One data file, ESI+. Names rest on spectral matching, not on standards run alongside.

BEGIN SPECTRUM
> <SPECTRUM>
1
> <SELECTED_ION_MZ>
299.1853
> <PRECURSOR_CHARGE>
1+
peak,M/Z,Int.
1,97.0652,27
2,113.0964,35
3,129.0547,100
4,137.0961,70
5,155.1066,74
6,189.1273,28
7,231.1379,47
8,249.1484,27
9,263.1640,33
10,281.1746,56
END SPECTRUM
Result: The ion is C16H27O5+. Estimated probability 1.00. Retention 6.5 min.
Fragment ions: 281.1746 C16H25O4+ loss of H2O; 263.1640 C16H23O3+ loss of 2 H2O; 249.1484 C15H21O3+ loss of CH6O2; 231.1379 C15H19O2+ loss of CH8O3; 189.1273 C13H17O+; 155.1066 C9H15O2+; 137.0961 C9H13O+; 129.0547 C6H9O3+; 113.0964 C7H13O+; 97.0652 C6H9O+

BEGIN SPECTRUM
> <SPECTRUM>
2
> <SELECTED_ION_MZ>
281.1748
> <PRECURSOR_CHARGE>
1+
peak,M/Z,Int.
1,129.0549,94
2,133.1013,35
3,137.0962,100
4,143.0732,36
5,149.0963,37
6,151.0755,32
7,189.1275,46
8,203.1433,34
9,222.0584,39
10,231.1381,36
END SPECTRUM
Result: The ion is C16H25O4+. Estimated probability 1.00. Retention 6.5 min.
Fragment ions: 231.1381 C15H19O2+ loss of CH6O2; 203.1433 C14H19O+ loss of C2H6O3; 189.1275 C13H17O+ loss of C3H8O3; 151.0755 C9H11O2+; 149.0963 C10H13O+; 137.0962 C9H13O+; 129.0549 C6H9O3+

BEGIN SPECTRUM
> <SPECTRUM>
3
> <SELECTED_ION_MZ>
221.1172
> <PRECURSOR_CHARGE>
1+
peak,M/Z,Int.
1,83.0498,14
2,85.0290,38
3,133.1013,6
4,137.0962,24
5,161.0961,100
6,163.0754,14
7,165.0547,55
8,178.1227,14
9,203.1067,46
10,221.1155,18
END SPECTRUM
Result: The ion is C13H17O3+. Estimated probability 1.00. Retention 6.5 min.
Fragment ions: 221.1155 precursor; 203.1067 C13H15O2+ loss of H2O; 165.0547 C9H9O3+ loss of C4H8; 163.0754 C10H11O2+ loss of C3H6O; 161.0961 C11H13O+ loss of C2H4O2; 137.0962 C9H13O+ loss of C4H4O2; 85.0290 C4H5O2+; 83.0498 C5H7O+

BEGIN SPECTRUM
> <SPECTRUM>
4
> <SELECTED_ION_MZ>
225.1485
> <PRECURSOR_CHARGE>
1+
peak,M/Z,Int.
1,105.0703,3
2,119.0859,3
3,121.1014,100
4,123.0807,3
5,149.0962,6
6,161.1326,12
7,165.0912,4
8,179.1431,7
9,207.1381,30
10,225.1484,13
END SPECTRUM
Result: C13H21O3+; most likely C13H20O3 as [M+H]+. No structure assigned. Estimated probability 0.94. Retention 6.6 min.
Fragment ions: 225.1484 precursor; 207.1381 C13H19O2+ loss of H2O; 179.1431 C12H19O+ loss of CH2O2; 165.0912 C10H13O2+ loss of C3H8O; 161.1326 C12H17+ loss of CH2O2 + H2O; 149.0962 C10H13O+ loss of C3H8O2; 121.1014 C9H13+

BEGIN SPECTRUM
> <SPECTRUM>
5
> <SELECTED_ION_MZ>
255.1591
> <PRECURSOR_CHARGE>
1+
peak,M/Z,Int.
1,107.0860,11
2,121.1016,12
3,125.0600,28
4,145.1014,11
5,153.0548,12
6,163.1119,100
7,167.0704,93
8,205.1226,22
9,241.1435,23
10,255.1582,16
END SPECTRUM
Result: The ion is C14H23O4+. Estimated probability 1.00. Retention 6.6 min.
Fragment ions: 255.1582 precursor; 241.1435 C13H21O4+ loss of CH2; 205.1226 C13H17O2+ loss of CH6O2; 167.0704 C9H11O3+ loss of C5H12O; 163.1119 C11H15O+ loss of C3H8O3; 153.0548 C8H9O3+; 145.1014 C11H13+; 125.0600 C7H9O2+; 121.1016 C9H13+; 107.0860 C8H11+

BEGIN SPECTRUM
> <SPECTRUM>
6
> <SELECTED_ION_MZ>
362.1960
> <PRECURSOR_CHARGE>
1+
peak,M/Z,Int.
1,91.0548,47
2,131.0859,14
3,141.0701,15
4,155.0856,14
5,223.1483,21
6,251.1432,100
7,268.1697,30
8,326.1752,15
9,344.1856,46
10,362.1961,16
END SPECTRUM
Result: The ion is C20H28NO5+. Estimated probability 1.00. Retention 6.6 min.
Fragment ions: 362.1961 precursor; 344.1856 C20H26NO4+ loss of H2O; 326.1752 C20H24NO3+ loss of 2 H2O; 268.1697 C18H22NO+ loss of C2H6O4; 251.1432 C18H19O+; 223.1483 C17H19+; 155.0856 C12H11+; 141.0701 C11H9+; 131.0859 C10H11+; 91.0548 C7H7+

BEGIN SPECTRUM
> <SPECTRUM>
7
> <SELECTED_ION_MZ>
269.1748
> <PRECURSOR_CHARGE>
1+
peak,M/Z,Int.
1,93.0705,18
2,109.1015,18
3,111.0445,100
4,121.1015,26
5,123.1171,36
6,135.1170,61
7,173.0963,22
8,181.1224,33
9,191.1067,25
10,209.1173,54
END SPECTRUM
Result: C15H25O4+; most likely C15H24O4 as [M+H]+. No structure assigned. Estimated probability 0.72. Retention 6.6 min.
Fragment ions: 209.1173 C12H17O3+ loss of C3H8O; 191.1067 C12H15O2+ loss of C3H10O2; 181.1224 C11H17O2+ loss of C4H8O2; 173.0963 C12H13O+ loss of C3H12O3; 135.1170 C10H15+; 123.1171 C9H15+; 121.1015 C9H13+; 111.0445 C6H7O2+; 109.1015 C8H13+; 93.0705 C7H9+

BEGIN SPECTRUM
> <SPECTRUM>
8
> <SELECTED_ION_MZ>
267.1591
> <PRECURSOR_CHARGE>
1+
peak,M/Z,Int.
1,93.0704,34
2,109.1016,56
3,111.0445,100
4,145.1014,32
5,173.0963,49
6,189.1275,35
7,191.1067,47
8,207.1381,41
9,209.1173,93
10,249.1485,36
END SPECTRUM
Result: C15H23O4+; most likely C15H22O4 as [M+H]+. No structure assigned. Estimated probability 0.80. Retention 6.7 min.
Fragment ions: 249.1485 C15H21O3+ loss of H2O; 209.1173 C12H17O3+ loss of C3H6O; 207.1381 C13H19O2+ loss of C2H4O2; 191.1067 C12H15O2+ loss of C3H8O2; 189.1275 C13H17O+ loss of C2H6O3; 173.0963 C12H13O+ loss of C3H10O3; 145.1014 C11H13+; 111.0445 C6H7O2+; 109.1016 C8H13+; 93.0704 C7H9+

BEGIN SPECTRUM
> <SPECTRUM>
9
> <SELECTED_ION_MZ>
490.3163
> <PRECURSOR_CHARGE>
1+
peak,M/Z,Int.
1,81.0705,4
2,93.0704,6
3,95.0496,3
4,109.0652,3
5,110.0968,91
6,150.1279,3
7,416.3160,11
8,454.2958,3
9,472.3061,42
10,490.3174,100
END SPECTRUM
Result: The ion is C28H44NO6+. Estimated probability 1.00. Retention 6.7 min.
Fragment ions: 490.3174 precursor; 472.3061 C28H42NO5+ loss of H2O; 416.3160 C26H42NO3+ loss of C2H2O3; 110.0968 C7H12N+; 93.0704 C7H9+; 81.0705 C6H9+

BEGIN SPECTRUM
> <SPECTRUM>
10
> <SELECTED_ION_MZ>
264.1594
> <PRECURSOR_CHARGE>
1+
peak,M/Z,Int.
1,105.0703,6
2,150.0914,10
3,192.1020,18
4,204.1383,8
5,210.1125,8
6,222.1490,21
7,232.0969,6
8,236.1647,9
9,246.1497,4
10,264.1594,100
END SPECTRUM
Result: The ion is C15H22NO3+. Estimated probability 1.00. Retention 6.7 min.
Fragment ions: 264.1594 precursor; 246.1497 C15H20NO2+ loss of H2O; 236.1647 C14H22NO2+ loss of CO; 222.1490 C13H20NO2+ loss of C2H2O; 210.1125 C11H16NO3+ loss of C4H6; 204.1383 C13H18NO+ loss of C2H4O2; 192.1020 C11H14NO2+ loss of C4H8O; 150.0914 C9H12NO+; 105.0703 C8H9+

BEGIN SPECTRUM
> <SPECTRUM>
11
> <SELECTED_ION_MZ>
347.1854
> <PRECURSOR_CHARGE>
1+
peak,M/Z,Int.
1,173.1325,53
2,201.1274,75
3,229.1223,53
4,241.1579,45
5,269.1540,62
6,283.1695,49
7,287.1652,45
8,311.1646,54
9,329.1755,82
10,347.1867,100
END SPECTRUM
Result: The ion is C20H27O5+. Estimated probability 1.00. Retention 6.8 min.
Fragment ions: 347.1867 precursor; 329.1755 C20H25O4+ loss of H2O; 311.1646 C20H23O3+ loss of 2 H2O; 287.1652 C18H23O3+ loss of C2H4O2; 283.1695 C19H23O2+ loss of CH2O2 + H2O; 269.1540 C18H21O2+ loss of C2H6O3; 229.1223 C15H17O2+; 201.1274 C14H17O+; 173.1325 C13H17+

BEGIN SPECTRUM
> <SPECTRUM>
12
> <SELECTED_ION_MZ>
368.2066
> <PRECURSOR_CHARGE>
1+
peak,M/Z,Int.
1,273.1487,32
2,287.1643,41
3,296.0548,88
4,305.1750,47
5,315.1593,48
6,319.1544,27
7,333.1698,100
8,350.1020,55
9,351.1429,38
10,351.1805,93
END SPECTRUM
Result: C19H30NO6+; most likely C19H26O6 as [M+NH4]+. No structure assigned. Estimated probability 0.96. Retention 6.9 min.
Fragment ions: 351.1805 C19H27O6+ loss of NH3; 333.1698 C19H25O5+ loss of H2O + NH3; 319.1544 C18H23O5+ loss of CH7NO; 315.1593 C19H23O4+ loss of 2 H2O + NH3; 305.1750 C18H25O4+ loss of CH5NO2; 287.1643 C18H23O3+ loss of CH7NO3; 273.1487 C17H21O3+ loss of C2H9NO3

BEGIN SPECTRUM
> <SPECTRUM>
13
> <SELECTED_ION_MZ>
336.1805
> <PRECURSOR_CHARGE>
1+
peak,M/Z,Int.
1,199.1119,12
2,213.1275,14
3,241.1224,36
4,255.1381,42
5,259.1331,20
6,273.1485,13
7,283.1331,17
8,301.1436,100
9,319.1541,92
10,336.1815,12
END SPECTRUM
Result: C18H26NO5+; most likely C18H22O5 as [M+NH4]+. No structure assigned. Estimated probability 0.99. Retention 7.0 min.
Fragment ions: 336.1815 precursor; 319.1541 C18H23O5+ loss of NH3; 301.1436 C18H21O4+ loss of H2O + NH3; 283.1331 C18H19O3+ loss of 2 H2O + NH3; 273.1485 C17H21O3+ loss of CH5NO2; 259.1331 C16H19O3+ loss of C2H7NO2; 255.1381 C17H19O2+ loss of CH7NO3; 241.1224 C16H17O2+ loss of C2H9NO3; 213.1275 C15H17O+; 199.1119 C14H15O+

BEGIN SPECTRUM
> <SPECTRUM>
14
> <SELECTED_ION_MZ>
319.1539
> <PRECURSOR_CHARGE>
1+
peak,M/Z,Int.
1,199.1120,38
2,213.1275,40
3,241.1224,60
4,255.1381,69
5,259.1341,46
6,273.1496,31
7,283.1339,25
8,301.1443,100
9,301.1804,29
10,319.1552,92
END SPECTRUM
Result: The ion is C18H23O5+. Estimated probability 1.00. Retention 7.0 min.
Fragment ions: 319.1552 precursor; 301.1443 C18H21O4+ loss of H2O; 283.1339 C18H19O3+ loss of 2 H2O; 273.1496 C17H21O3+ loss of CH2O2; 259.1341 C16H19O3+ loss of C2H4O2; 255.1381 C17H19O2+ loss of CH2O2 + H2O; 241.1224 C16H17O2+ loss of C2H6O3; 213.1275 C15H17O+; 199.1120 C14H15O+

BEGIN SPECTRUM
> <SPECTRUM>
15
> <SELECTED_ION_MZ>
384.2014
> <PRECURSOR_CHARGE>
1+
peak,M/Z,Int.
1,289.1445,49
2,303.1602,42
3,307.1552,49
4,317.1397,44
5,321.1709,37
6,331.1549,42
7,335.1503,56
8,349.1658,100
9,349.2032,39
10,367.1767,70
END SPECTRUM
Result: C19H30NO7+; most likely C19H26O7 as [M+NH4]+. No structure assigned. Estimated probability 0.91. Retention 7.0 min.
Fragment ions: 367.1767 C19H27O7+ loss of NH3; 349.1658 C19H25O6+ loss of H2O + NH3; 335.1503 C18H23O6+ loss of CH7NO; 331.1549 C19H23O5+ loss of 2 H2O + NH3; 321.1709 C18H25O5+ loss of CH5NO2; 317.1397 C18H21O5+ loss of CH9NO2; 307.1552 C17H23O5+ loss of C2H7NO2; 303.1602 C18H23O4+ loss of CH7NO3; 289.1445 C17H21O4+ loss of C2H9NO3

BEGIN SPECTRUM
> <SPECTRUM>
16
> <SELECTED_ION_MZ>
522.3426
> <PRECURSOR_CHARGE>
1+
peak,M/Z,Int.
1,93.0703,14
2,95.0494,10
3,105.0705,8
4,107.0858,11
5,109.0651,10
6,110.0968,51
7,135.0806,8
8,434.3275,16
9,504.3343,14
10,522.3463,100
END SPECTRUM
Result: The ion is C29H48NO7+. Estimated probability 1.00. Retention 7.0 min.
Fragment ions: 522.3463 precursor; 504.3343 C29H46NO6+ loss of H2O; 434.3275 C26H44NO4+ loss of C3H4O3; 135.0806 C9H11O+; 110.0968 C7H12N+; 109.0651 C7H9O+; 107.0858 C8H11+; 105.0705 C8H9+; 95.0494 C6H7O+; 93.0703 C7H9+

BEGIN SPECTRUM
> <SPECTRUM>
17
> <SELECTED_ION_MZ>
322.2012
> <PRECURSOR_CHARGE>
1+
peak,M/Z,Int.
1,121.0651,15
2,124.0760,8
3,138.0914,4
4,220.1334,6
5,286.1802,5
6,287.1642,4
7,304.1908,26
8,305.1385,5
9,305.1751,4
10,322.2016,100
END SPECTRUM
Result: The ion is C18H28NO4+. Estimated probability 1.00. Retention 7.1 min.
Fragment ions: 322.2016 precursor; 305.1751 C18H25O4+ loss of NH3; 304.1908 C18H26NO3+ loss of H2O; 287.1642 C18H23O3+ loss of H2O + NH3; 286.1802 C18H24NO2+ loss of 2 H2O; 220.1334 C13H18NO2+; 138.0914 C8H12NO+; 124.0760 C7H10NO+; 121.0651 C8H9O+

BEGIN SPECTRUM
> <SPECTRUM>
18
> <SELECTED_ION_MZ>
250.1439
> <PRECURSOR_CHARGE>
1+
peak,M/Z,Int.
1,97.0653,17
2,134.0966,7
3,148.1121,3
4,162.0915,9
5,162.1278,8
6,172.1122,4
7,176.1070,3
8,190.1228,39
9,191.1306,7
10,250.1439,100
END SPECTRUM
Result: The ion is C14H20NO3+. Estimated probability 1.00. Retention 7.1 min.
Fragment ions: 250.1439 precursor; 191.1306 C12H17NO+•; 190.1228 C12H16NO+ loss of C2H4O2; 176.1070 C11H14NO+ loss of C3H6O2; 172.1122 C12H14N+ loss of C2H6O3; 162.1278 C11H16N+ loss of C3H4O3; 162.0915 C10H12NO+ loss of C4H8O2; 148.1121 C10H14N+; 134.0966 C9H12N+; 97.0653 C6H9O+

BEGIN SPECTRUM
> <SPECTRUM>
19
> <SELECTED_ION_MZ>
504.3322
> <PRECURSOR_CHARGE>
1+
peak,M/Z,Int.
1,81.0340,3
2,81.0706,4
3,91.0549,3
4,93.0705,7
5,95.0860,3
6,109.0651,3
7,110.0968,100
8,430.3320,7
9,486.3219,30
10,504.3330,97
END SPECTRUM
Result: The ion is C29H46NO6+. Estimated probability 1.00. Retention 7.2 min.
Fragment ions: 504.3330 precursor; 486.3219 C29H44NO5+ loss of H2O; 430.3320 C27H44NO3+ loss of C2H2O3; 110.0968 C7H12N+; 93.0705 C7H9+; 81.0706 C6H9+

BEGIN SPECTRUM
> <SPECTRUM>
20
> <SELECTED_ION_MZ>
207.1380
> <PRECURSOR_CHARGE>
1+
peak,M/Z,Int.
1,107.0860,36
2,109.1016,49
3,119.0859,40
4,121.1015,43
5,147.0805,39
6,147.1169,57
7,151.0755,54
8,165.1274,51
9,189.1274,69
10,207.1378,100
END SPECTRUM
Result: The ion is C13H19O2+. Estimated probability 1.00. Retention 7.2 min.
Fragment ions: 207.1378 precursor; 189.1274 C13H17O+ loss of H2O; 165.1274 C11H17O+ loss of C2H2O; 151.0755 C9H11O2+ loss of C4H8; 147.1169 C11H15+ loss of C2H4O2; 147.0805 C10H11O+ loss of C3H8O; 121.1015 C9H13+ loss of C4H6O2; 119.0859 C9H11+ loss of C4H8O2; 109.1016 C8H13+ loss of C5H6O2; 107.0860 C8H11+

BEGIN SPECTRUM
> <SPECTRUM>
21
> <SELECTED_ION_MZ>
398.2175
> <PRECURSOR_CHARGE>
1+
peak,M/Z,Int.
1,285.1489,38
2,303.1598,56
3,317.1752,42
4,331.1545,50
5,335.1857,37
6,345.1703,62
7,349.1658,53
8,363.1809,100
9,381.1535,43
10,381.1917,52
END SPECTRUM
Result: The ion is C20H32NO7+. Estimated probability 1.00. Retention 7.2 min.
Fragment ions: 381.1917 C20H29O7+ loss of NH3; 363.1809 C20H27O6+ loss of H2O + NH3; 349.1658 C19H25O6+ loss of CH7NO; 345.1703 C20H25O5+ loss of 2 H2O + NH3; 335.1857 C19H27O5+ loss of CH5NO2; 331.1545 C19H23O5+ loss of CH9NO2; 317.1752 C19H25O4+ loss of CH7NO3; 303.1598 C18H23O4+ loss of C2H9NO3; 285.1489 C18H21O3+

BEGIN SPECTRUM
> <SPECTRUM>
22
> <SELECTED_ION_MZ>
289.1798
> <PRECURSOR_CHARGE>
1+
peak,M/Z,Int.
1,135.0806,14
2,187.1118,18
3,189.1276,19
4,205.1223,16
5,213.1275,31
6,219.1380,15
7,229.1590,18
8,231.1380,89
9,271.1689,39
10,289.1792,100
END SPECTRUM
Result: The ion is C18H25O3+. Estimated probability 1.00. Retention 7.2 min.
Fragment ions: 289.1792 precursor; 231.1380 C15H19O2+ loss of C3H6O; 229.1590 C16H21O+ loss of C2H4O2; 219.1380 C14H19O2+ loss of C4H6O; 213.1275 C15H17O+ loss of C3H8O2; 205.1223 C13H17O2+ loss of C5H8O; 189.1276 C13H17O+; 187.1118 C13H15O+; 135.0806 C9H11O+

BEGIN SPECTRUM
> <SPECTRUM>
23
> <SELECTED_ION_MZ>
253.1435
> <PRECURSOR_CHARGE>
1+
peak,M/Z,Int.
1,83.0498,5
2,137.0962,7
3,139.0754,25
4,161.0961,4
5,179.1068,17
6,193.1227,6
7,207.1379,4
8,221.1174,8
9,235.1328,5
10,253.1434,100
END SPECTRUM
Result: C14H21O4+; most likely C14H20O4 as [M+H]+. No structure assigned. Estimated probability 0.86. Retention 7.2 min.
Fragment ions: 253.1434 precursor; 235.1328 C14H19O3+ loss of H2O; 221.1174 C13H17O3+ loss of CH4O; 207.1379 C13H19O2+ loss of CH2O2; 193.1227 C12H17O2+ loss of C2H4O2; 179.1068 C11H15O2+ loss of C3H6O2; 161.0961 C11H13O+ loss of C3H8O3; 139.0754 C8H11O2+; 137.0962 C9H13O+; 83.0498 C5H7O+

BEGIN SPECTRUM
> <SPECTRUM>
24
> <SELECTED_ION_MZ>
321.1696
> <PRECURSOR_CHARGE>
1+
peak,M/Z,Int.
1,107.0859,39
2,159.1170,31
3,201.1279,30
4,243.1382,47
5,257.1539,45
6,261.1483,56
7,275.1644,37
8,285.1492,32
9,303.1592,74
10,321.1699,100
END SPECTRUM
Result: The ion is C18H25O5+. Estimated probability 1.00. Retention 7.3 min.
Fragment ions: 321.1699 precursor; 303.1592 C18H23O4+ loss of H2O; 285.1492 C18H21O3+ loss of 2 H2O; 275.1644 C17H23O3+ loss of CH2O2; 261.1483 C16H21O3+ loss of C2H4O2; 257.1539 C17H21O2+ loss of CH2O2 + H2O; 243.1382 C16H19O2+ loss of C2H6O3; 201.1279 C14H17O+; 159.1170 C12H15+; 107.0859 C8H11+

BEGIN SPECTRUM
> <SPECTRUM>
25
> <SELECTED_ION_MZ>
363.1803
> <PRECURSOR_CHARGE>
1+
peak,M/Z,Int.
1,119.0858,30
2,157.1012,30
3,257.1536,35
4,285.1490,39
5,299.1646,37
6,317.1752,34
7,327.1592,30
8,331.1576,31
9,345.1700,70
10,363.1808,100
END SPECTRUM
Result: The ion is C20H27O6+. Estimated probability 1.00. Retention 7.3 min.
Fragment ions: 363.1808 precursor; 345.1700 C20H25O5+ loss of H2O; 327.1592 C20H23O4+ loss of 2 H2O; 317.1752 C19H25O4+ loss of CH2O2; 299.1646 C19H23O3+ loss of CH2O2 + H2O; 285.1490 C18H21O3+ loss of C2H6O3; 257.1536 C17H21O2+; 157.1012 C12H13+; 119.0858 C9H11+

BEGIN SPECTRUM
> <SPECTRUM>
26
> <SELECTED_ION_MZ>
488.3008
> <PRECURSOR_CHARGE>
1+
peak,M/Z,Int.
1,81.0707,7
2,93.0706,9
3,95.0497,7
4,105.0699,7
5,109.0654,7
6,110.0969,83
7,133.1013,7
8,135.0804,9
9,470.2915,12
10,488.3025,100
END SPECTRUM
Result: The ion is C28H42NO6+. Estimated probability 0.99. Retention 7.3 min.
Fragment ions: 488.3025 precursor; 470.2915 C28H40NO5+ loss of H2O; 135.0804 C9H11O+; 110.0969 C7H12N+; 109.0654 C7H9O+; 105.0699 C8H9+; 95.0497 C6H7O+; 93.0706 C7H9+; 81.0707 C6H9+

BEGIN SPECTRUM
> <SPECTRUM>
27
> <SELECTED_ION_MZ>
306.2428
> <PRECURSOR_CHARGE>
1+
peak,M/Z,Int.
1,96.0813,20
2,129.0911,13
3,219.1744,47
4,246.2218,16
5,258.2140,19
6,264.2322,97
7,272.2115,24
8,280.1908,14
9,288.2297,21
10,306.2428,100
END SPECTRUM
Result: The ion is C19H32NO2+. Estimated probability 0.99. Retention 7.3 min.
Fragment ions: 306.2428 precursor; 264.2322 C17H30NO+ loss of C2H2O; 246.2218 C17H28N+ loss of C2H4O2; 219.1744 C15H23O+ loss of C4H9NO; 129.0911 C7H13O2+; 96.0813 C6H10N+

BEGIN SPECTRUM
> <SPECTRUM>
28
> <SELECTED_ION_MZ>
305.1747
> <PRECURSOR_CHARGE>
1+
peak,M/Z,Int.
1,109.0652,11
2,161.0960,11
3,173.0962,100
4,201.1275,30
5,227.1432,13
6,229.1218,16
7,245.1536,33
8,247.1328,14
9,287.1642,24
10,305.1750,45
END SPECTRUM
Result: The ion is C18H25O4+. Estimated probability 1.00. Retention 7.4 min.
Fragment ions: 305.1750 precursor; 287.1642 C18H23O3+ loss of H2O; 247.1328 C15H19O3+ loss of C3H6O; 245.1536 C16H21O2+ loss of C2H4O2; 227.1432 C16H19O+ loss of C2H6O3; 201.1275 C14H17O+; 173.0962 C12H13O+; 161.0960 C11H13O+; 109.0652 C7H9O+

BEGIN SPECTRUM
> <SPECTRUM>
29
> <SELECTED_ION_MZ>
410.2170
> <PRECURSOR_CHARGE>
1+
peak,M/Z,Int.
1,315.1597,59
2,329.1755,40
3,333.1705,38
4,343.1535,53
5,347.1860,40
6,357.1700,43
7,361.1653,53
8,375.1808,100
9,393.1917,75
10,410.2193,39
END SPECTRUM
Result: C21H32NO7+; most likely C21H28O7 as [M+NH4]+. No structure assigned. Estimated probability 0.95. Retention 7.4 min.
Fragment ions: 410.2193 precursor; 393.1917 C21H29O7+ loss of NH3; 375.1808 C21H27O6+ loss of H2O + NH3; 361.1653 C20H25O6+ loss of CH7NO; 357.1700 C21H25O5+ loss of 2 H2O + NH3; 347.1860 C20H27O5+ loss of CH5NO2; 333.1705 C19H25O5+ loss of C2H7NO2; 329.1755 C20H25O4+ loss of CH7NO3; 315.1597 C19H23O4+ loss of C2H9NO3

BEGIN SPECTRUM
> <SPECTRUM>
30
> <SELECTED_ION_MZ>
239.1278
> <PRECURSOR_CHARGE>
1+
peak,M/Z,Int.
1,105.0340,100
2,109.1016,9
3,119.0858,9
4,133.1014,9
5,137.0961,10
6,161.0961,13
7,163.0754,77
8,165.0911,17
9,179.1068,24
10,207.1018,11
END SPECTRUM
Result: C13H19O4+; most likely C13H18O4 as [M+H]+. No structure assigned. Class: Benzene and substituted derivatives. Estimated probability 0.99. Retention 7.4 min.
Fragment ions: 207.1018 C12H15O3+ loss of CH4O; 179.1068 C11H15O2+ loss of C2H4O2; 165.0911 C10H13O2+ loss of C3H6O2; 163.0754 C10H11O2+ loss of C3H8O2; 161.0961 C11H13O+ loss of C2H6O3; 137.0961 C9H13O+; 119.0858 C9H11+; 109.1016 C8H13+; 105.0340 C7H5O+

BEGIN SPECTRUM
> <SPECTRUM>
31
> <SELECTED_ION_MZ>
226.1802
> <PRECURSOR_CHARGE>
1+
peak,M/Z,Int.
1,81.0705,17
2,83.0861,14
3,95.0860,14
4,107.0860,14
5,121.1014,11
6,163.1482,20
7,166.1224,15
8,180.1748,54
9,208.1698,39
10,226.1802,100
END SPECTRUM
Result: The ion is C13H24NO2+. Estimated probability 0.99. Retention 7.4 min.
Fragment ions: 226.1802 precursor; 208.1698 C13H22NO+ loss of H2O; 180.1748 C12H22N+ loss of CH2O2; 166.1224 C10H16NO+ loss of C3H8O; 163.1482 C12H19+ loss of CH5NO2; 121.1014 C9H13+; 107.0860 C8H11+; 95.0860 C7H11+; 83.0861 C6H11+; 81.0705 C6H9+

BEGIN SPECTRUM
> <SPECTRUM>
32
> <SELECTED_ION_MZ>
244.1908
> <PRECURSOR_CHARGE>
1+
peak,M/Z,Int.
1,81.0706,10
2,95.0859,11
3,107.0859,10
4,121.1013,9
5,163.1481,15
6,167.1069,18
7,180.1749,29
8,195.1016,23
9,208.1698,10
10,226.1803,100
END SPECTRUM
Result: C13H26NO3+; most likely C13H25NO3 as [M+H]+. No structure assigned. Class: Fatty Acyls. Estimated probability 0.94. Retention 7.4 min.
Fragment ions: 226.1803 C13H24NO2+ loss of H2O; 208.1698 C13H22NO+ loss of 2 H2O; 180.1749 C12H22N+ loss of CH2O2 + H2O; 167.1069 C10H15O2+ loss of C3H11NO; 163.1481 C12H19+ loss of CH7NO3; 121.1013 C9H13+; 107.0859 C8H11+; 95.0859 C7H11+; 81.0706 C6H9+
Ranked candidates for C13H25NO3 [M+H]+: 13-amino-13-oxotridecanoic acid, NC(=O)CCCCCCCCCCCC(=O)O (in silico): 0.21; other: 0.79

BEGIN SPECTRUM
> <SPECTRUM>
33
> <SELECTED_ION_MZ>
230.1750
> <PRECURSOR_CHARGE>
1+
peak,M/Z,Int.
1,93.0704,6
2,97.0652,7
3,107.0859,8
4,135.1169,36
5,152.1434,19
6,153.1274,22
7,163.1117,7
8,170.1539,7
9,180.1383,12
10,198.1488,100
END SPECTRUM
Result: C12H24NO3+; most likely C12H23NO3 as [M+H]+. No structure assigned. Class: Fatty Acyls. Estimated probability 1.00. Retention 7.5 min.
Fragment ions: 198.1488 C11H20NO2+ loss of CH4O; 180.1383 C11H18NO+ loss of CH6O2; 170.1539 C10H20NO+ loss of C2H4O2; 163.1117 C11H15O+ loss of CH9NO2; 153.1274 C10H17O+ loss of C2H7NO2; 152.1434 C10H18N+ loss of C2H6O3; 135.1169 C10H15+ loss of C2H9NO3; 107.0859 C8H11+; 97.0652 C6H9O+; 93.0704 C7H9+

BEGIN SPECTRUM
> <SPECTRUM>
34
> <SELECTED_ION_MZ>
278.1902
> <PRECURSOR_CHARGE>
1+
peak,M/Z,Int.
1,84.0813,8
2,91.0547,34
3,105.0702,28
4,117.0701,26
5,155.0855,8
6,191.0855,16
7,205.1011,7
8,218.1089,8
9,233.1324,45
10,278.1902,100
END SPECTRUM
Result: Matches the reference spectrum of Amitriptyline. Formula C20H23N, ion [M+H]+, structure CN(C)CCC=C1c2ccccc2CCc2ccccc21. Class: Benzenoids > Dibenzocycloheptenes. Retention 7.5 min.
Fragment ions: 278.1902 precursor; 233.1324 C18H17+ loss of C2H7N; 218.1089 C17H14+•; 205.1011 C16H13+ loss of C4H11N; 191.0855 C15H11+ loss of C5H13N; 155.0855 C12H11+; 117.0701 C9H9+; 105.0702 C8H9+; 91.0547 C7H7+ benzyl/tropylium; 84.0813 C5H10N+

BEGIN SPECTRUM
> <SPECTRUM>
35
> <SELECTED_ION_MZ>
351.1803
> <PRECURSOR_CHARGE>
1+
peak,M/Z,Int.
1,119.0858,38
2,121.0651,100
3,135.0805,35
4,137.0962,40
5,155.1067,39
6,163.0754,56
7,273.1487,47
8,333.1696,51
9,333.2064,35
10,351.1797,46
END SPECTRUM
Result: The ion is C19H27O6+. Estimated probability 1.00. Retention 7.5 min.
Fragment ions: 351.1797 precursor; 333.1696 C19H25O5+ loss of H2O; 273.1487 C17H21O3+ loss of C2H6O3; 163.0754 C10H11O2+; 155.1067 C9H15O2+; 137.0962 C9H13O+; 135.0805 C9H11O+; 121.0651 C8H9O+; 119.0858 C9H11+

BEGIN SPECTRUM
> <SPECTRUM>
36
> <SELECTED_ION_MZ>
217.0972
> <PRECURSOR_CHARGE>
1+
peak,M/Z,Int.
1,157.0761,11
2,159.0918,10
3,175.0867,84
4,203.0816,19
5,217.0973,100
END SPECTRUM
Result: C12H13N2O2+; most likely C12H12N2O2 as [M+H]+. No structure assigned. Class: Diazanaphthalenes. Estimated probability 0.99. Retention 7.5 min.
Fragment ions: 217.0973 precursor; 203.0816 C11H11N2O2+ loss of CH2; 175.0867 C10H11N2O+ loss of C2H2O; 159.0918 C10H11N2+ loss of C2H2O2; 157.0761 C10H9N2+ loss of C2H4O2

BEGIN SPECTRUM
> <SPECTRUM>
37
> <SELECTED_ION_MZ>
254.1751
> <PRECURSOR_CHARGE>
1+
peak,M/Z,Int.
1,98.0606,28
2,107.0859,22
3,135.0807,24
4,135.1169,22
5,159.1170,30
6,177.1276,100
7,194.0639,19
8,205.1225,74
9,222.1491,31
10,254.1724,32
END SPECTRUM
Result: The ion is C14H24NO3+. Estimated probability 0.99. Retention 7.5 min.
Fragment ions: 222.1491 C13H20NO2+ loss of CH4O; 205.1225 C13H17O2+ loss of CH7NO; 177.1276 C12H17O+ loss of C2H7NO2; 159.1170 C12H15+ loss of C2H9NO3; 135.1169 C10H15+; 135.0807 C9H11O+; 107.0859 C8H11+; 98.0606 C5H8NO+

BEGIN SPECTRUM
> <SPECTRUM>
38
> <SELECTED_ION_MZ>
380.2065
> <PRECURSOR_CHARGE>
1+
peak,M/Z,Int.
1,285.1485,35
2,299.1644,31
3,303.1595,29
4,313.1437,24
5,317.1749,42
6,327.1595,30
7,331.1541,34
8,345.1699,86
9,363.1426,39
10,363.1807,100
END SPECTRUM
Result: C20H30NO6+; most likely C20H26O6 as [M+NH4]+. No structure assigned. Estimated probability 0.97. Retention 7.6 min.
Fragment ions: 363.1807 C20H27O6+ loss of NH3; 345.1699 C20H25O5+ loss of H2O + NH3; 331.1541 C19H23O5+ loss of CH7NO; 327.1595 C20H23O4+ loss of 2 H2O + NH3; 317.1749 C19H25O4+ loss of CH5NO2; 313.1437 C19H21O4+ loss of CH9NO2; 303.1595 C18H23O4+ loss of C2H7NO2; 299.1644 C19H23O3+ loss of CH7NO3; 285.1485 C18H21O3+ loss of C2H9NO3

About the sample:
Source given for the study: environmental samples
Mass spectrometer: Q Exactive
Study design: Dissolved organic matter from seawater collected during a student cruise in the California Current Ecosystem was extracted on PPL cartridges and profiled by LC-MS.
Run details: extract: solid-phase extraction, PPL cartridge; setting: California Current Ecosystem, open ocean; material: seawater dissolved organic matter
Data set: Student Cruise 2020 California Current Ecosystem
Tags: DOM, Ocean, CCE
